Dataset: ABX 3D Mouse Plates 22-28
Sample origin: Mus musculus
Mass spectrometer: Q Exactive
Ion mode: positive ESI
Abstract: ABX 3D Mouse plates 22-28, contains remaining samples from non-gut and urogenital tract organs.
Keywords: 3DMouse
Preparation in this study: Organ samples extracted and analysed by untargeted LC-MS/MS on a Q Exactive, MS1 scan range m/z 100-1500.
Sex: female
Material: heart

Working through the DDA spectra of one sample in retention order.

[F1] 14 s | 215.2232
84.0809 100 C5H10N+
112.1121 10 C7H14N+
127.1230 20 C7H15N2+
129.1386 18 C7H17N2+
141.1385 12 C8H17N2+
170.0301 10
187.0559 10
215.2230 10 precursor
Result: Likely formula C11H26N4 ([M+H]+, ion C11H27N4+). Class: Organonitrogen compounds. Confidence 0.96.
Possible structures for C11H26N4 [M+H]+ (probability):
C=NCCCNCCCCNCCCN 0.23
1,4,8,12-tetrazacyclopentadecane, C1CNCCCNCCNCCCNC1 0.06
1,4,7,11-tetrazacyclopentadecane, C1CCNCCNCCNCCCNC1 0.04
none of these 0.67

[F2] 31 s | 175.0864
60.0561 42
70.0655 56 C4H8N+
88.0216 4
112.0870 4
116.0709 36
130.0653 52 C9H8N+
130.0974 13
132.0443 49 C8H6NO+
157.0762 22 C10H9N2+
158.0602 100 C10H8NO+
158.0918 10
175.0867 36 precursor
Result: Ion formula C10H11N2O+; adduct and structure open. Possibly formed in the source. Confidence 0.99.

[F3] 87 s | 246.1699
61.0645 5 C3H9O+
85.0285 100 C4H5O2+
187.0970 10 C9H15O4+
209.0803 5
226.8930 10
246.1704 20 precursor
Result: Ion formula C12H24NO4+; adduct and structure open. Confidence 1.00.

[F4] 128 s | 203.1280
55.0548 39 C4H7+
57.0339 11 C3H5O+
67.0543 6 C5H7+
69.0703 9 C5H9+
77.9104 5
83.0859 100 C6H11+
84.9601 11
93.0701 24 C7H9+
111.0810 25 C7H11O+
112.1121 33
116.1217 7
129.0916 6 C7H13O2+
129.1387 29
157.0800 6
192.9107 26
203.1282 40 precursor
Result: Ion formula C10H19O4+; adduct and structure open. Confidence 1.00.
Possible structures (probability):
O=C(CCCCCCO)OCC(O)CO as [M+H-H2O]+ (in silico) 0.11
2,3-dihydroxypropyl hept-4-enoate, CCC=CCCC(=O)OCC(O)CO as [M+H]+ 0.04
none of these 0.85

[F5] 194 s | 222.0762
71.9998 4
112.9014 5
138.0557 5 C7H8NO2+
152.0706 20 C8H10NO2+
162.0545 23 C9H8NO2+
166.0497 52 C8H8NO3+
180.0656 100 C9H10NO3+
194.0809 6 C10H12NO3+
199.9968 6
216.9878 5
Result: Ion formula probably C11H12NO4+. Confidence 0.85.

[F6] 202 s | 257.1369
57.0339 5 C3H5O+
67.0545 25 C5H7+
69.0338 5 C4H5O+
91.0542 16 C7H7+
93.0699 24 C7H9+
95.0856 66 C7H11+
99.0436 4 C5H7O2+
109.1013 45 C8H13+
119.0858 32 C9H11+
137.0963 100 C9H13O+
138.0996 5
140.0681 60
155.1060 5 C9H15O2+
165.0913 6 C10H13O2+
183.1015 5 C10H15O3+
257.1383 36 precursor
Result: Ion formula C13H21O5+; adduct and structure open. Confidence 0.90.

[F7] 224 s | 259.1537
55.0547 16 C4H7+
57.0340 13 C3H5O+
67.0545 7 C5H7+
69.0337 6 C4H5O+
79.0543 6 C6H7+
81.0700 5 C6H9+
83.0858 20 C6H11+
84.9600 4
93.0699 13 C7H9+
97.1012 65 C7H13+
107.0856 21 C8H11+
125.0961 100 C8H13O+
135.0807 19 C9H11O+
153.0910 15 C9H13O2+
171.1015 11 C9H15O3+
189.1117 31 C9H17O4+
203.1283 30 C10H19O4+
259.1536 29 precursor
Result: Likely formula C13H22O5 ([M+H]+, ion C13H23O5+). Class: Fatty Acyls. Confidence 0.87.
Possible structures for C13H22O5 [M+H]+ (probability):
COC(=O)CCCCCCCC(=O)OCC1CO1 (in silico) 0.05
9-[(3-methyloxiran-2-yl)methoxy]-9-oxononanoic acid, CC1OC1COC(=O)CCCCCCCC(=O)O 0.04
10-(oxiran-2-ylmethoxy)-10-oxodecanoic acid, O=C(O)CCCCCCCCC(=O)OCC1CO1 0.03
none of these 0.88

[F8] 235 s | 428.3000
71.0859 10 C5H11+
93.0698 8 C7H9+
95.0855 8 C7H11+
99.0803 4 C6H11O+
107.0854 4 C8H11+
119.0857 8 C9H11+
133.1015 4 C10H13+
161.1328 8 C12H17+
259.2065 17
276.2320 50 C18H30NO+
277.2159 10 C18H29O2+
294.2427 9 C18H32NO2+
318.2430 9 C20H32NO2+
368.2798 100 C21H38NO4+
369.2812 5
410.2912 43 C23H40NO5+
428.3044 19 precursor
Result: Likely formula C23H41NO6 ([M+H]+, ion C23H42NO6+). Confidence 0.70.

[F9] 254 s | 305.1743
50.0383 6
50.9164 5
57.0340 15 C3H5O+
81.0702 15 C6H9+
83.0855 13 C6H11+
93.0702 13 C7H9+
95.0855 12 C7H11+
97.1013 32 C7H13+
105.0701 10 C8H9+
107.0488 12 C7H7O+
107.0855 8 C8H11+
117.0694 11 C9H9+
119.0856 9 C9H11+
121.0654 11 C8H9O+
123.0440 11 C7H7O2+
133.0646 8 C9H9O+
135.0805 29 C9H11O+
172.8291 8
175.0758 29 C11H11O2+
183.0018 7
231.1384 8 C15H19O2+
287.1636 48 C18H23O3+
305.1747 100 precursor
Result: Ion formula C18H25O4+; adduct and structure open. Confidence 0.95.

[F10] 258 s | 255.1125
69.0703 3 C5H9+
84.9597 13
92.0494 4 C6H6N+
135.1166 8
157.1018 4 C12H13+
158.9278 11
167.0849 3 C13H11+
184.0992 5
186.9235 3
199.0865 4 C12H11N2O+
199.1229 14 C13H15N2+
204.9339 5
209.1076 3 C14H13N2+
210.0914 10 C14H12NO+
211.0869 3 C13H11N2O+
212.0929 18
214.9169 3
227.0824 32 C13H11N2O2+
227.1176 66 C14H15N2O+
228.1201 3
232.9279 15
237.1034 5
239.0831 3
240.0887 27 C14H12N2O2+•
250.9390 3
255.1130 100 precursor
Result: Likely formula C15H14N2O2 ([M+H]+, ion C15H15N2O2+). Confidence 0.81.

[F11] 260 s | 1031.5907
70.0656 7 C4H8N+
75.9768 7
87.9739 6
120.0810 9 C8H10N+
126.0219 28 C2H8NO3S+
192.8194 8
209.1335 9
227.1429 16 C16H19O+
319.2433 26 C24H31+
337.2523 58
462.2683 100
463.2704 15
480.2753 11
498.2856 7
622.1086 8
636.0766 8
653.6338 9 C44H81N2O+
956.9288 9
Result: Ion formula C52H91N2O14S2+; adduct and structure open. Class: Steroids and steroid derivatives. Confidence 1.00.
Possible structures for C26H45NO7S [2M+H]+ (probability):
Taurocholic acid, CC(CCC(=O)NCCS(=O)(=O)O)C1CCC2C3C(O)CC4CC(O)CCC4(C)C3CC(O)C12C 0.30
none of these 0.70

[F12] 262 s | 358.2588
60.0811 13 C3H10N+
81.0700 9 C6H9+
85.0285 100 C4H5O2+
93.9690 7
192.9368 7
358.2593 67 precursor
Result: Lipid: CAR 12:1;O (C19H35NO5, [M+H]+). Only the carbons, unsaturation and extra oxygens of the chain are known.

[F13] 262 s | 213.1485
55.0547 5 C4H7+
57.0340 4 C3H5O+
67.0546 65 C5H7+
69.0702 25 C5H9+
71.0495 10 C4H7O+
79.0545 26 C6H7+
81.0701 100 C6H9+
83.0494 8 C5H7O+
83.0858 27 C6H11+
88.0758 4
91.0543 25 C7H7+
93.0699 73 C7H9+
95.0855 29 C7H11+
97.0649 11 C6H9O+
105.0698 10 C8H9+
107.0856 40 C8H11+
109.1012 8 C8H13+
111.0804 9 C7H11O+
117.0698 17 C9H9+
121.1014 26 C9H13+
123.1169 8 C9H15+
131.0854 13 C10H11+
133.1010 26 C10H13+
135.1167 24 C10H15+
149.1326 48 C11H17+
159.1169 21 C12H15+
177.1275 5 C12H17O+
195.1378 10 C12H19O2+
Result: Ion formula C12H21O3+; adduct and structure open. Confidence 1.00.

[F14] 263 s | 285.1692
55.0548 6 C4H7+
57.0340 20 C3H5O+
67.0545 12 C5H7+
69.0702 6 C5H9+
79.0544 11 C6H7+
81.0337 78 C5H5O+
81.0701 20 C6H9+
83.0493 7 C5H7O+
83.0857 42 C6H11+
85.0285 41 C4H5O2+
91.0543 16 C7H7+
93.0702 9 C7H9+
95.0492 31 C6H7O+
95.0856 8 C7H11+
97.0285 5 C5H5O2+
97.0648 5 C6H9O+
105.0700 18 C8H9+
107.0492 5 C7H7O+
107.0857 10 C8H11+
111.0806 17 C7H11O+
119.0857 22 C9H11+
121.1011 14 C9H13+
123.1166 6 C9H15+
129.0698 10 C10H9+
131.0856 12 C10H11+
133.1012 12 C10H13+
147.1168 33 C11H15+
149.0961 10 C10H13O+
157.1012 26 C12H13+
165.1273 10 C11H17O+
175.1117 31 C12H15O+
193.1224 100 C12H17O2+
194.1260 5
211.1329 60 C12H19O3+
229.1438 8 C12H21O4+
285.1690 45 precursor
Result: Ion formula C15H25O5+; adduct and structure open. Class: Fatty Acyls. Confidence 1.00.

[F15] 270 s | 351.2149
57.0340 3
57.0703 8 C4H9+
67.0546 16 C5H7+
69.0702 5 C5H9+
71.0858 7
79.0545 9 C6H7+
81.0701 14 C6H9+
83.0858 5 C6H11+
85.0649 10 C5H9O+
91.0542 6 C7H7+
93.0700 14 C7H9+
95.0856 12 C7H11+
99.0805 4
105.0699 9 C8H9+
107.0856 11 C8H11+
109.1013 8 C8H13+
111.0806 4 C7H11O+
119.0857 8 C9H11+
121.1012 8 C9H13+
131.0857 5 C10H11+
133.1012 11 C10H13+
135.1169 9 C10H15+
137.0963 5 C9H13O+
145.1012 5 C11H13+
147.1172 8 C11H15+
149.1327 6 C11H17+
151.1123 5
159.1170 4
161.1326 9 C12H17+
171.1168 4
175.1483 5
177.1272 4
241.1953 5
259.2052 13
277.2161 12
351.2146 100 precursor
Result: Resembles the [M+H-H2O]+ spectrum of Prostaglandin H1 (CCCCCC(O)C=CC1C2CC(OO2)C1CCCCCCC(=O)O, m/z 337.2373); the precursor differs by +O -H2. That gives C20H31O5+. The formula is firmer than the structure.

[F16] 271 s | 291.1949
55.0183 6 C3H3O+
57.0340 7
67.0547 15 C5H7+
79.0545 13 C6H7+
81.0700 21 C6H9+
83.0491 5 C5H7O+
91.0544 12 C7H7+
93.0699 16 C7H9+
95.0492 18 C6H7O+
95.0854 12 C7H11+
97.0652 6 C6H9O+
105.0700 16 C8H9+
107.0491 15 C7H7O+
107.0857 13 C8H11+
109.0648 30 C7H9O+
117.0701 13 C9H9+
119.0855 19 C9H11+
121.0647 7 C8H9O+
121.1010 6 C9H13+
123.0805 7 C8H11O+
131.0858 19 C10H11+
133.1010 14 C10H13+
135.0804 62 C9H11O+
143.0859 6 C11H11+
145.1010 22 C11H13+
147.0804 14 C10H11O+
149.0961 18 C10H13O+
157.1015 14 C12H13+
159.1173 6 C12H15+
161.0962 12 C11H13O+
163.1117 12 C11H15O+
173.1319 5 C13H17+
175.1121 6 C12H15O+
217.1592 16
273.1846 29 C18H25O2+
291.1950 100 precursor
Result: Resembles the [M+H]+ spectrum of FA 18:4;O (m/z 293.2111); the precursor differs by -H2. Formula C18H26O3, [M+H]+. Suggests two fewer hydrogens (one more ring or double bond). The formula is firmer than the structure.

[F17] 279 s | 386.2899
55.0547 12 C4H7+
67.0546 8 C5H7+
69.0703 4 C5H9+
71.0858 43 C5H11+
79.0544 9 C6H7+
81.0701 10 C6H9+
83.0856 13 C6H11+
93.0700 13 C7H9+
95.0855 7 C7H11+
97.1012 44 C7H13+
99.0805 50 C6H11O+
107.0854 26 C8H11+
125.0961 63 C8H13O+
135.0805 14 C9H11O+
135.1169 9 C10H15+
147.1172 5 C11H15+
151.1117 8 C10H15O+
153.0912 16 C9H13O2+
203.1276 52 C10H19O4+
276.2320 10 C18H30NO+
277.2162 23 C18H29O2+
308.2580 100 C19H34NO2+
309.2621 4
Result: Ion formula probably C21H40NO5+. This ion alone may not settle the call. Confidence 0.63.

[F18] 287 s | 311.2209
55.0183 27 C3H3O+
55.0547 12 C4H7+
67.0546 8 C5H7+
71.0855 7 C5H11+
79.0545 5 C6H7+
81.0701 14 C6H9+
83.0855 17 C6H11+
93.0700 15 C7H9+
95.0493 4 C6H7O+
95.0856 18 C7H11+
97.1010 9 C7H13+
107.0855 8 C8H11+
109.1012 10 C8H13+
111.0804 100 C7H11O+
119.0855 5 C9H11+
121.1012 18 C9H13+
137.0960 10 C9H13O+
139.1121 9 C9H15O+
163.1119 11 C11H15O+
167.1066 5 C10H15O2+
275.2006 4 C18H27O2+
293.2112 23 C18H29O3+
311.2218 7 precursor
Result: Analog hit: FA 18:2;O | [M+H]+ | delta +13.9793 | +O -H2. Formula C18H30O4, [M+H]+. Treat the relationship as a lead only.
